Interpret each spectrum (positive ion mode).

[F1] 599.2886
72.0810 5
86.0965 2
89.0596 3 C4H9O2+
114.0914 12
150.0916 2
217.1545 2
259.1649 9
295.1642 4
437.2357 47 C18H38NaO10+ (C6H10O5 lost)
438.2403 4
599.2888 100 C24H48NaO15+ (precursor)
What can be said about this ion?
C24H48NaO15+; most likely C24H48O15 as [M+Na]+. No structure assigned. Likely class: Organooxygen compounds. This ion alone may not settle the call. Confidence 0.92. Observed at 2.5 min.

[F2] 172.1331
55.0547 3 C4H7+ (C5H11NO2 lost)
56.9652 2
67.0545 2 C5H7+ (C4H11NO2 lost)
69.0702 11 C5H9+ (C4H9NO2 lost)
81.0700 1 C6H9+ (C3H9NO2 lost)
83.0856 6 C6H11+ (C3H7NO2 lost)
84.0808 4 C5H10N+ (C4H8O2 lost)
85.0648 4 C5H9O+ (C4H9NO lost)
95.0855 1 C7H11+ (C2H7NO2 lost)
97.0648 4 C6H9O+ (C3H9NO lost)
97.1011 1 C7H13+ (C2H5NO2 lost)
98.0964 4 C6H12N+ (C3H6O2 lost)
99.0804 4 C6H11O+ (C3H7NO lost)
109.1012 6 C8H13+ (CH5NO2 lost)
126.0913 11 C7H12NO+ (C2H6O lost)
126.1277 1 C8H16N+ (CH2O2 lost)
136.1121 2 C9H14N+ (2 H2O lost)
137.0959 1 C9H13O+ (H2O + NH3 lost)
148.9770 1
150.0140 1
154.1226 7 C9H16NO+ (H2O lost)
172.1331 100 C9H18NO2+ (precursor)
Annotation?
C9H18NO2+; most likely C9H17NO2 as [M+H]+. No structure assigned. Confidence 0.77. Observed at 2.5 min.

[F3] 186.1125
55.0547 4 C4H7+ (C5H9NO3 lost)
83.0856 11 C6H11+ (C3H5NO3 lost)
126.0550 7 C6H8NO2+ (C3H8O lost)
126.0913 100 C7H12NO+ (C2H4O2 lost)
186.1124 31 C9H16NO3+ (precursor)
Which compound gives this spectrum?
Ion formula C9H16NO3+; adduct and structure open. Confidence 0.99. Observed at 2.5 min.

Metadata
Sample origin: Homo sapiens
Instrument: Q Exactive
Study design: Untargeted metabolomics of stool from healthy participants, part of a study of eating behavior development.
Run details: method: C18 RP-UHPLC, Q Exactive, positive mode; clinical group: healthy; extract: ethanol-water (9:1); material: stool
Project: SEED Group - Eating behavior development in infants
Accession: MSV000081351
